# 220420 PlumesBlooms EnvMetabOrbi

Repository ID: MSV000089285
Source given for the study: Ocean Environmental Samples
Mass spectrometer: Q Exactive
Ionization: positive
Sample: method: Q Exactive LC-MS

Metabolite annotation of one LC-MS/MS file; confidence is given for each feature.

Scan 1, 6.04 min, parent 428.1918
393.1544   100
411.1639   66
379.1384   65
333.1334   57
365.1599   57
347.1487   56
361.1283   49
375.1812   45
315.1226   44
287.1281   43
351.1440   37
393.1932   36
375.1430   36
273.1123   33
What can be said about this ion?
C20H30NO9+; most likely C20H26O9 as [M+NH4]+. No structure assigned. Estimated probability 0.97.
Assigned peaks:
  m/z 287.1281 C17H19O4+
  m/z 315.1226 C18H19O5+
  m/z 333.1334 C18H21O6+
  m/z 347.1487 C19H23O6+
  m/z 351.1440 C18H23O7+
  m/z 361.1283 C19H21O7+
  m/z 365.1599 C19H25O7+
  m/z 375.1430 C20H23O7+
  m/z 379.1384 C19H23O8+
  m/z 393.1544 C20H25O8+

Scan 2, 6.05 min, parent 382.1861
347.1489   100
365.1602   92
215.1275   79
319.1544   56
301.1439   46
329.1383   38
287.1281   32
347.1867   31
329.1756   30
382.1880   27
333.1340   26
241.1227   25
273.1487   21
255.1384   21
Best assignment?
C19H28NO7+; most likely C19H24O7 as [M+NH4]+. No structure assigned. Estimated probability 0.99.
Assigned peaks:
  m/z 215.1275 C11H19O4+
  m/z 241.1227 C16H17O2+
  m/z 255.1384 C17H19O2+
  m/z 273.1487 C17H21O3+
  m/z 287.1281 C17H19O4+
  m/z 301.1439 C18H21O4+
  m/z 319.1544 C18H23O5+
  m/z 329.1383 C19H21O5+
  m/z 333.1340 C18H21O6+
  m/z 347.1489 C19H23O6+
  m/z 365.1602 C19H25O7+
  m/z 382.1880 precursor

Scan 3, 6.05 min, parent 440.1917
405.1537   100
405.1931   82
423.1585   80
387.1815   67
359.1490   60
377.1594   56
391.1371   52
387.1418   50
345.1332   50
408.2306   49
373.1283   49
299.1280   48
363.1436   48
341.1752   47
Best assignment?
C21H30NO9+; most likely C21H26O9 as [M+NH4]+. No structure assigned. Estimated probability 0.96.
Assigned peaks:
  m/z 299.1280 C18H19O4+
  m/z 345.1332 C19H21O6+
  m/z 359.1490 C20H23O6+
  m/z 363.1436 C19H23O7+
  m/z 373.1283 C20H21O7+
  m/z 377.1594 C20H25O7+
  m/z 405.1537 C21H25O8+

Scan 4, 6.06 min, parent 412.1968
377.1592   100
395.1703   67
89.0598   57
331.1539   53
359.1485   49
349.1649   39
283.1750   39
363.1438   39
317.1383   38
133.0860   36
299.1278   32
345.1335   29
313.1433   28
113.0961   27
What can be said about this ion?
C20H30NO8+; most likely C20H26O8 as [M+NH4]+. No structure assigned. Estimated probability 0.96.
Assigned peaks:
  m/z 89.0598 C4H9O2+
  m/z 113.0961 C7H13O+
  m/z 133.0860 C6H13O3+
  m/z 299.1278 C18H19O4+
  m/z 313.1433 C19H21O4+
  m/z 317.1383 C18H21O5+
  m/z 331.1539 C19H23O5+
  m/z 345.1335 C19H21O6+
  m/z 349.1649 C19H25O6+
  m/z 359.1485 C20H23O6+
  m/z 363.1438 C19H23O7+
  m/z 377.1592 C20H25O7+
  m/z 395.1703 C20H27O8+

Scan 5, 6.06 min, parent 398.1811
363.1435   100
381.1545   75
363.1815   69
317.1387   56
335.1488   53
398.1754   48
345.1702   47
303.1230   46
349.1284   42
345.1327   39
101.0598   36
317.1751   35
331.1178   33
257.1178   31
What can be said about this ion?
C19H28NO8+; most likely C19H24O8 as [M+NH4]+. No structure assigned. Estimated probability 0.98.
Assigned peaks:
  m/z 101.0598 C5H9O2+
  m/z 257.1178 C16H17O3+
  m/z 303.1230 C17H19O5+
  m/z 317.1387 C18H21O5+
  m/z 331.1178 C18H19O6+
  m/z 335.1488 C18H23O6+
  m/z 345.1327 C19H21O6+
  m/z 349.1284 C18H21O7+
  m/z 363.1435 C19H23O7+
  m/z 381.1545 C19H25O8+

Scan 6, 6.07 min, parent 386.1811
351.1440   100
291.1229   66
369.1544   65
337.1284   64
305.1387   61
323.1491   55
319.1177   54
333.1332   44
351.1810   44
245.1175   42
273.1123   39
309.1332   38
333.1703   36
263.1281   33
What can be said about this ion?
C18H28NO8+; most likely C18H24O8 as [M+NH4]+. No structure assigned. Estimated probability 0.99.
Assigned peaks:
  m/z 245.1175 C15H17O3+
  m/z 263.1281 C15H19O4+
  m/z 273.1123 C16H17O4+
  m/z 291.1229 C16H19O5+
  m/z 305.1387 C17H21O5+
  m/z 309.1332 C16H21O6+
  m/z 319.1177 C17H19O6+
  m/z 323.1491 C17H23O6+
  m/z 333.1332 C18H21O6+
  m/z 337.1284 C17H21O7+
  m/z 351.1440 C18H23O7+
  m/z 369.1544 C18H25O8+

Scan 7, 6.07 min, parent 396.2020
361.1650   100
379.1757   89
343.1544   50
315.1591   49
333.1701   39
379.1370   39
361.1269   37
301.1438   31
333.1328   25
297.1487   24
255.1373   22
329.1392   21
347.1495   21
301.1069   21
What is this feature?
C20H30NO7+; most likely C20H26O7 as [M+NH4]+. No structure assigned. Estimated probability 0.97.
Assigned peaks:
  m/z 255.1373 C17H19O2+
  m/z 297.1487 C19H21O3+
  m/z 301.1069 C17H17O5+
  m/z 301.1438 C18H21O4+
  m/z 315.1591 C19H23O4+
  m/z 329.1392 C19H21O5+
  m/z 333.1328 C18H21O6+
  m/z 333.1701 C19H25O5+
  m/z 343.1544 C20H23O5+
  m/z 347.1495 C19H23O6+
  m/z 361.1650 C20H25O6+
  m/z 379.1757 C20H27O7+

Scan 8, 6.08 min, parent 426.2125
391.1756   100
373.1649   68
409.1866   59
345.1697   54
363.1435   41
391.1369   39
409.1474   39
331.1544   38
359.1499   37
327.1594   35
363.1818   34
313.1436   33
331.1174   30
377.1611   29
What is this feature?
C21H32NO8+; most likely C21H28O8 as [M+NH4]+. No structure assigned. Estimated probability 0.96.
Assigned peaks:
  m/z 313.1436 C19H21O4+
  m/z 327.1594 C20H23O4+
  m/z 331.1174 C18H19O6+
  m/z 331.1544 C19H23O5+
  m/z 345.1697 C20H25O5+
  m/z 359.1499 C20H23O6+
  m/z 363.1435 C19H23O7+
  m/z 373.1649 C21H25O6+
  m/z 391.1756 C21H27O7+
  m/z 409.1866 C21H29O8+

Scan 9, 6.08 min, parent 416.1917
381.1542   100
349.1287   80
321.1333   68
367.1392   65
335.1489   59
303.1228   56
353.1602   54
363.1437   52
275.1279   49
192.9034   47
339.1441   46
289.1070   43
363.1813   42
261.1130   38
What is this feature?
C19H30NO9+; most likely C19H26O9 as [M+NH4]+. No structure assigned. Estimated probability 0.96.
Assigned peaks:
  m/z 275.1279 C16H19O4+
  m/z 289.1070 C16H17O5+
  m/z 303.1228 C17H19O5+
  m/z 321.1333 C17H21O6+
  m/z 335.1489 C18H23O6+
  m/z 339.1441 C17H23O7+
  m/z 349.1287 C18H21O7+
  m/z 353.1602 C18H25O7+
  m/z 363.1437 C19H23O7+
  m/z 367.1392 C18H23O8+
  m/z 381.1542 C19H25O8+

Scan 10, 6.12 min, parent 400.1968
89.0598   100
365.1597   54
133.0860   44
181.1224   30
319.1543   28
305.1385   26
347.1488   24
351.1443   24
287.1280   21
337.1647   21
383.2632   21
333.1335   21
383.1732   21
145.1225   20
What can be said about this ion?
C19H30NO8+; most likely C19H26O8 as [M+NH4]+. No structure assigned. Estimated probability 0.95.
Assigned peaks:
  m/z 89.0598 C4H9O2+
  m/z 133.0860 C6H13O3+
  m/z 145.1225 C8H17O2+
  m/z 181.1224 C11H17O2+
  m/z 287.1280 C17H19O4+
  m/z 305.1385 C17H21O5+
  m/z 319.1543 C18H23O5+
  m/z 333.1335 C18H21O6+
  m/z 337.1647 C18H25O6+
  m/z 347.1488 C19H23O6+
  m/z 351.1443 C18H23O7+
  m/z 365.1597 C19H25O7+

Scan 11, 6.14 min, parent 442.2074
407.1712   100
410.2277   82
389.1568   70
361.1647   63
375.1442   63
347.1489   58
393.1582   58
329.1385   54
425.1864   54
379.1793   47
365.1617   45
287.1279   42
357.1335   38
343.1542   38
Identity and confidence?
C21H32NO9+; most likely C21H28O9 as [M+NH4]+. No structure assigned. Estimated probability 0.95.
Assigned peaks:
  m/z 329.1385 C19H21O5+
  m/z 343.1542 C20H23O5+
  m/z 347.1489 C19H23O6+
  m/z 357.1335 C20H21O6+
  m/z 361.1647 C20H25O6+
  m/z 375.1442 C20H23O7+
  m/z 407.1712 C21H27O8+

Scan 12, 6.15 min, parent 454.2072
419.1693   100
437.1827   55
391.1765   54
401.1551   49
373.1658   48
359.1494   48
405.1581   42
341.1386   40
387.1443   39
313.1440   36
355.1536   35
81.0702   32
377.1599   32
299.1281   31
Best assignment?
C22H32NO9+; most likely C22H28O9 as [M+NH4]+. No structure assigned. Estimated probability 0.94.
Assigned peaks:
  m/z 81.0702 C6H9+
  m/z 313.1440 C19H21O4+
  m/z 341.1386 C20H21O5+
  m/z 355.1536 C21H23O5+
  m/z 359.1494 C20H23O6+
  m/z 373.1658 C21H25O6+
  m/z 377.1599 C20H25O7+
  m/z 387.1443 C21H23O7+
  m/z 391.1765 C21H27O7+
  m/z 419.1693 C22H27O8+

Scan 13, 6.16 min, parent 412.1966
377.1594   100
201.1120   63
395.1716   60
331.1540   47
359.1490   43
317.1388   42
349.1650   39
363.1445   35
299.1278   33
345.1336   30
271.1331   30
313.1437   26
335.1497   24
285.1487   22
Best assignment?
C20H30NO8+; most likely C20H26O8 as [M+NH4]+. No structure assigned. Estimated probability 0.95.
Assigned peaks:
  m/z 201.1120 C10H17O4+
  m/z 271.1331 C17H19O3+
  m/z 285.1487 C18H21O3+
  m/z 299.1278 C18H19O4+
  m/z 313.1437 C19H21O4+
  m/z 317.1388 C18H21O5+
  m/z 331.1540 C19H23O5+
  m/z 335.1497 C18H23O6+
  m/z 345.1336 C19H21O6+
  m/z 349.1650 C19H25O6+
  m/z 359.1490 C20H23O6+
  m/z 363.1445 C19H23O7+
  m/z 377.1594 C20H25O7+
  m/z 395.1716 C20H27O8+

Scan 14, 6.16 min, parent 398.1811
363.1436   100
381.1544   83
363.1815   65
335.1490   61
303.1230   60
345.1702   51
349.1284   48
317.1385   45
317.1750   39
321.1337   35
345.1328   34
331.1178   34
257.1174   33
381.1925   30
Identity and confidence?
C19H28NO8+; most likely C19H24O8 as [M+NH4]+. No structure assigned. Estimated probability 0.98.
Assigned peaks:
  m/z 257.1174 C16H17O3+
  m/z 303.1230 C17H19O5+
  m/z 317.1385 C18H21O5+
  m/z 321.1337 C17H21O6+
  m/z 331.1178 C18H19O6+
  m/z 335.1490 C18H23O6+
  m/z 345.1328 C19H21O6+
  m/z 349.1284 C18H21O7+
  m/z 363.1436 C19H23O7+
  m/z 381.1544 C19H25O8+

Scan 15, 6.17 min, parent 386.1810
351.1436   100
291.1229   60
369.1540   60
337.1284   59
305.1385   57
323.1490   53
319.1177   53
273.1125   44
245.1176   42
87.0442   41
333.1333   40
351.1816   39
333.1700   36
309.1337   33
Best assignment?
C18H28NO8+; most likely C18H24O8 as [M+NH4]+. No structure assigned. Estimated probability 0.97.
Assigned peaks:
  m/z 87.0442 C4H7O2+
  m/z 245.1176 C15H17O3+
  m/z 273.1125 C16H17O4+
  m/z 291.1229 C16H19O5+
  m/z 305.1385 C17H21O5+
  m/z 309.1337 C16H21O6+
  m/z 319.1177 C17H19O6+
  m/z 323.1490 C17H23O6+
  m/z 333.1333 C18H21O6+
  m/z 337.1284 C17H21O7+
  m/z 351.1436 C18H23O7+
  m/z 369.1540 C18H25O8+

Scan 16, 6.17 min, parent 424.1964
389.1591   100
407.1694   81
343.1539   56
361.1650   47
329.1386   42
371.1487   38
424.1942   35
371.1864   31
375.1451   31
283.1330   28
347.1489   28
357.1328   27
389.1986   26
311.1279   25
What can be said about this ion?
C21H30NO8+; most likely C21H26O8 as [M+NH4]+. No structure assigned. Estimated probability 0.96.
Assigned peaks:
  m/z 283.1330 C18H19O3+
  m/z 311.1279 C19H19O4+
  m/z 329.1386 C19H21O5+
  m/z 343.1539 C20H23O5+
  m/z 347.1489 C19H23O6+
  m/z 357.1328 C20H21O6+
  m/z 361.1650 C20H25O6+
  m/z 371.1487 C21H23O6+
  m/z 375.1451 C20H23O7+
  m/z 389.1591 C21H25O7+
  m/z 407.1694 C21H27O8+
  m/z 424.1942 precursor

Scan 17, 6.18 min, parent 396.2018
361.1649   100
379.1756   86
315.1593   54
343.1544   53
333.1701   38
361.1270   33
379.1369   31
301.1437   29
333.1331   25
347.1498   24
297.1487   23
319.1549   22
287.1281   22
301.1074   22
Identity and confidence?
C20H30NO7+; most likely C20H26O7 as [M+NH4]+. No structure assigned. Estimated probability 0.97.
Assigned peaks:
  m/z 287.1281 C17H19O4+
  m/z 297.1487 C19H21O3+
  m/z 301.1074 C17H17O5+
  m/z 301.1437 C18H21O4+
  m/z 315.1593 C19H23O4+
  m/z 319.1549 C18H23O5+
  m/z 333.1331 C18H21O6+
  m/z 333.1701 C19H25O5+
  m/z 343.1544 C20H23O5+
  m/z 347.1498 C19H23O6+
  m/z 361.1649 C20H25O6+
  m/z 379.1756 C20H27O7+

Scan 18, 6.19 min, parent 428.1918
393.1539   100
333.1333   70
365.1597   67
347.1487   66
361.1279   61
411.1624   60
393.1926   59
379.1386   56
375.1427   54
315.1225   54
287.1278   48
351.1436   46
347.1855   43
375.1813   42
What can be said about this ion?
C20H30NO9+; most likely C20H26O9 as [M+NH4]+. No structure assigned. Estimated probability 0.95.
Assigned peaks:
  m/z 287.1278 C17H19O4+
  m/z 315.1225 C18H19O5+
  m/z 333.1333 C18H21O6+
  m/z 347.1487 C19H23O6+
  m/z 351.1436 C18H23O7+
  m/z 361.1279 C19H21O7+
  m/z 365.1597 C19H25O7+
  m/z 379.1386 C19H23O8+
  m/z 393.1539 C20H25O8+

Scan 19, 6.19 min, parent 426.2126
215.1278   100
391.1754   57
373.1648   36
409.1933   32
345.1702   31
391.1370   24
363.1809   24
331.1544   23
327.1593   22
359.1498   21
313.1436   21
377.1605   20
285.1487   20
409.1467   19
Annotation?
C21H32NO8+; most likely C21H28O8 as [M+NH4]+. No structure assigned. Estimated probability 0.92.
Assigned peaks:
  m/z 215.1278 C11H19O4+
  m/z 285.1487 C18H21O3+
  m/z 313.1436 C19H21O4+
  m/z 327.1593 C20H23O4+
  m/z 331.1544 C19H23O5+
  m/z 345.1702 C20H25O5+
  m/z 359.1498 C20H23O6+
  m/z 363.1809 C20H27O6+
  m/z 373.1648 C21H25O6+
  m/z 377.1605 C20H25O7+
  m/z 391.1754 C21H27O7+

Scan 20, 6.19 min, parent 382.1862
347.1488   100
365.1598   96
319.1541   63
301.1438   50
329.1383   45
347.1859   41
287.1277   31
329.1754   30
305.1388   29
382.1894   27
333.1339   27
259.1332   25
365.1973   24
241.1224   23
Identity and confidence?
C19H28NO7+; most likely C19H24O7 as [M+NH4]+. No structure assigned. Estimated probability 0.96.
Assigned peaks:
  m/z 241.1224 C16H17O2+
  m/z 259.1332 C16H19O3+
  m/z 287.1277 C17H19O4+
  m/z 301.1438 C18H21O4+
  m/z 305.1388 C17H21O5+
  m/z 319.1541 C18H23O5+
  m/z 329.1383 C19H21O5+
  m/z 333.1339 C18H21O6+
  m/z 347.1488 C19H23O6+
  m/z 365.1598 C19H25O7+
  m/z 382.1894 precursor

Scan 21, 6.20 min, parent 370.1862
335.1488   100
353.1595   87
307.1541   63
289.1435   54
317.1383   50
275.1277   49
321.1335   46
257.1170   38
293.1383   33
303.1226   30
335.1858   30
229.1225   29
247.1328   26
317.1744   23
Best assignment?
C18H28NO7+; most likely C18H24O7 as [M+NH4]+. No structure assigned. Estimated probability 0.95.
Assigned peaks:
  m/z 229.1225 C15H17O2+
  m/z 247.1328 C15H19O3+
  m/z 257.1170 C16H17O3+
  m/z 275.1277 C16H19O4+
  m/z 289.1435 C17H21O4+
  m/z 293.1383 C16H21O5+
  m/z 303.1226 C17H19O5+
  m/z 307.1541 C17H23O5+
  m/z 317.1383 C18H21O5+
  m/z 321.1335 C17H21O6+
  m/z 335.1488 C18H23O6+
  m/z 353.1595 C18H25O7+

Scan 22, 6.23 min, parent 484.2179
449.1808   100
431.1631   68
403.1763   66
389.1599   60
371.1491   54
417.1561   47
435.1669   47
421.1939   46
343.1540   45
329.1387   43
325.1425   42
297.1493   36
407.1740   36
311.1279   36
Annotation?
Composition C23H34NO10+; not identified further. Estimated probability 1.00.
Assigned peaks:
  m/z 343.1540 C20H23O5+
  m/z 371.1491 C21H23O6+
  m/z 389.1599 C21H25O7+
  m/z 403.1763 C22H27O7+
  m/z 421.1939 C18H31NO10+•
  m/z 449.1808 C23H29O9+

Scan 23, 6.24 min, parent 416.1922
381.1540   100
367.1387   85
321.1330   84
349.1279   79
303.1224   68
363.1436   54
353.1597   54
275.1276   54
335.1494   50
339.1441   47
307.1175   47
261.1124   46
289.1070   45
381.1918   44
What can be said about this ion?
C19H30NO9+; most likely C19H26O9 as [M+NH4]+. No structure assigned. Estimated probability 0.97.
Assigned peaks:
  m/z 275.1276 C16H19O4+
  m/z 289.1070 C16H17O5+
  m/z 303.1224 C17H19O5+
  m/z 307.1175 C16H19O6+
  m/z 321.1330 C17H21O6+
  m/z 335.1494 C18H23O6+
  m/z 339.1441 C17H23O7+
  m/z 349.1279 C18H21O7+
  m/z 353.1597 C18H25O7+
  m/z 363.1436 C19H23O7+
  m/z 367.1387 C18H23O8+
  m/z 381.1540 C19H25O8+

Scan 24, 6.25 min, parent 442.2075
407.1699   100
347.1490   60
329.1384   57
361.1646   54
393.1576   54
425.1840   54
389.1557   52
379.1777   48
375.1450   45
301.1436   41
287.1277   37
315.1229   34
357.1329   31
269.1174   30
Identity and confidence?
Composition C21H32NO9+; not identified further. Estimated probability 0.99.
Assigned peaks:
  m/z 301.1436 C18H21O4+
  m/z 315.1229 C18H19O5+
  m/z 329.1384 C19H21O5+
  m/z 347.1490 C19H23O6+
  m/z 357.1329 C20H21O6+
  m/z 361.1646 C20H25O6+
  m/z 375.1450 C20H23O7+
  m/z 407.1699 C21H27O8+

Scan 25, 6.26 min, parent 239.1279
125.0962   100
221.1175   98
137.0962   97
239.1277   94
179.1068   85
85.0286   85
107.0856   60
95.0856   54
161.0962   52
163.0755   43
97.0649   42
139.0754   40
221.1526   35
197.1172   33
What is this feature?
C13H19O4+; most likely C13H18O4 as [M+H]+. No structure assigned. Estimated probability 0.96.
Assigned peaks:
  m/z 85.0286 C4H5O2+
  m/z 95.0856 C7H11+
  m/z 97.0649 C6H9O+
  m/z 107.0856 C8H11+
  m/z 125.0962 C8H13O+
  m/z 137.0962 C9H13O+
  m/z 139.0754 C8H11O2+
  m/z 161.0962 C11H13O+
  m/z 163.0755 C10H11O2+
  m/z 179.1068 C11H15O2+
  m/z 197.1172 C11H17O3+
  m/z 221.1175 C13H17O3+
  m/z 239.1277 precursor

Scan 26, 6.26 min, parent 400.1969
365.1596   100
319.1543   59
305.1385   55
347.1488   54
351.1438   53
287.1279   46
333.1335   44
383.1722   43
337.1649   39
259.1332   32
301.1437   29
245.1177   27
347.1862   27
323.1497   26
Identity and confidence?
C19H30NO8+; most likely C19H26O8 as [M+NH4]+. No structure assigned. Estimated probability 0.97.
Assigned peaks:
  m/z 259.1332 C16H19O3+
  m/z 287.1279 C17H19O4+
  m/z 301.1437 C18H21O4+
  m/z 305.1385 C17H21O5+
  m/z 319.1543 C18H23O5+
  m/z 323.1497 C17H23O6+
  m/z 333.1335 C18H21O6+
  m/z 337.1649 C18H25O6+
  m/z 347.1488 C19H23O6+
  m/z 351.1438 C18H23O7+
  m/z 365.1596 C19H25O7+

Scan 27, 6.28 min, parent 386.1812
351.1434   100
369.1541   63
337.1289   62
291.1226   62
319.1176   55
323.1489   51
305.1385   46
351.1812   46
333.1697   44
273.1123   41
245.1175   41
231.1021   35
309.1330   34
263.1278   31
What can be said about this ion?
C18H28NO8+; most likely C18H24O8 as [M+NH4]+. No structure assigned. Estimated probability 0.99.
Assigned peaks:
  m/z 245.1175 C15H17O3+
  m/z 263.1278 C15H19O4+
  m/z 273.1123 C16H17O4+
  m/z 291.1226 C16H19O5+
  m/z 305.1385 C17H21O5+
  m/z 309.1330 C16H21O6+
  m/z 319.1176 C17H19O6+
  m/z 323.1489 C17H23O6+
  m/z 337.1289 C17H21O7+
  m/z 351.1434 C18H23O7+
  m/z 369.1541 C18H25O8+

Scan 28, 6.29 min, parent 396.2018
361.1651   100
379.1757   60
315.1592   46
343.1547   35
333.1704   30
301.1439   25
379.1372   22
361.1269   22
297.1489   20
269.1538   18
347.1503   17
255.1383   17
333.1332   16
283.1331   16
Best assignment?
C20H30NO7+; most likely C20H26O7 as [M+NH4]+. No structure assigned. Estimated probability 0.96.
Assigned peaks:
  m/z 255.1383 C17H19O2+
  m/z 269.1538 C18H21O2+
  m/z 283.1331 C18H19O3+
  m/z 297.1489 C19H21O3+
  m/z 301.1439 C18H21O4+
  m/z 315.1592 C19H23O4+
  m/z 333.1332 C18H21O6+
  m/z 333.1704 C19H25O5+
  m/z 343.1547 C20H23O5+
  m/z 347.1503 C19H23O6+
  m/z 361.1651 C20H25O6+
  m/z 379.1757 C20H27O7+

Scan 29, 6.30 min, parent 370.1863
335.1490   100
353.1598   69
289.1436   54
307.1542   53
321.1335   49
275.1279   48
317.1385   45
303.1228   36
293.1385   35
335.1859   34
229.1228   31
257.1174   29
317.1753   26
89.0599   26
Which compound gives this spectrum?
C18H28NO7+; most likely C18H24O7 as [M+NH4]+. No structure assigned. Estimated probability 0.96.
Assigned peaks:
  m/z 89.0599 C4H9O2+
  m/z 229.1228 C15H17O2+
  m/z 257.1174 C16H17O3+
  m/z 275.1279 C16H19O4+
  m/z 289.1436 C17H21O4+
  m/z 293.1385 C16H21O5+
  m/z 303.1228 C17H19O5+
  m/z 307.1542 C17H23O5+
  m/z 317.1385 C18H21O5+
  m/z 321.1335 C17H21O6+
  m/z 335.1490 C18H23O6+
  m/z 353.1598 C18H25O7+

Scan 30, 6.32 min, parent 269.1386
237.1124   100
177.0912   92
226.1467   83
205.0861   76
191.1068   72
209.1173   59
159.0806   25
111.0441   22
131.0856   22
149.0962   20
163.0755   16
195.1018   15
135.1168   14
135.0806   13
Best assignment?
C14H21O5+; most likely C14H20O5 as [M+H]+. No structure assigned. Estimated probability 0.96.
Assigned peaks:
  m/z 111.0441 C6H7O2+
  m/z 131.0856 C10H11+
  m/z 135.0806 C9H11O+
  m/z 135.1168 C10H15+
  m/z 149.0962 C10H13O+
  m/z 159.0806 C11H11O+
  m/z 163.0755 C10H11O2+
  m/z 177.0912 C11H13O2+
  m/z 191.1068 C12H15O2+
  m/z 195.1018 C11H15O3+
  m/z 205.0861 C12H13O3+
  m/z 209.1173 C12H17O3+
  m/z 237.1124 C13H17O4+

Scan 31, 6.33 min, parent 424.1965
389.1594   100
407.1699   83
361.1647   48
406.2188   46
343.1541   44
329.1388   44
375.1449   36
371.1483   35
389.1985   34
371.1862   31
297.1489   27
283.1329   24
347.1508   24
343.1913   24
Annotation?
C21H30NO8+; most likely C21H26O8 as [M+NH4]+. No structure assigned. Estimated probability 0.91.
Assigned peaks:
  m/z 283.1329 C18H19O3+
  m/z 297.1489 C19H21O3+
  m/z 329.1388 C19H21O5+
  m/z 343.1541 C20H23O5+
  m/z 361.1647 C20H25O6+
  m/z 371.1483 C21H23O6+
  m/z 375.1449 C20H23O7+
  m/z 389.1594 C21H25O7+
  m/z 407.1699 C21H27O8+

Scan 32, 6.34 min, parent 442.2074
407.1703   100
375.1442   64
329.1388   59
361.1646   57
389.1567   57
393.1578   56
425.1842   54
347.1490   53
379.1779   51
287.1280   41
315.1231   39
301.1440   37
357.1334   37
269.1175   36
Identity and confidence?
Composition C21H32NO9+; not identified further. Estimated probability 0.99.
Assigned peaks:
  m/z 301.1440 C18H21O4+
  m/z 315.1231 C18H19O5+
  m/z 329.1388 C19H21O5+
  m/z 347.1490 C19H23O6+
  m/z 357.1334 C20H21O6+
  m/z 361.1646 C20H25O6+
  m/z 375.1442 C20H23O7+
  m/z 407.1703 C21H27O8+

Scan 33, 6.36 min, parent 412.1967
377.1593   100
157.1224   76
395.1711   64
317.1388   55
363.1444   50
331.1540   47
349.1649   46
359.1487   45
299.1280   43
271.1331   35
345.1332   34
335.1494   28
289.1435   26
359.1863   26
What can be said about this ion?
C20H30NO8+; most likely C20H26O8 as [M+NH4]+. No structure assigned. Estimated probability 0.95.
Assigned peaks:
  m/z 157.1224 C9H17O2+
  m/z 271.1331 C17H19O3+
  m/z 289.1435 C17H21O4+
  m/z 299.1280 C18H19O4+
  m/z 317.1388 C18H21O5+
  m/z 331.1540 C19H23O5+
  m/z 335.1494 C18H23O6+
  m/z 345.1332 C19H21O6+
  m/z 349.1649 C19H25O6+
  m/z 359.1487 C20H23O6+
  m/z 363.1444 C19H23O7+
  m/z 377.1593 C20H25O7+
  m/z 395.1711 C20H27O8+
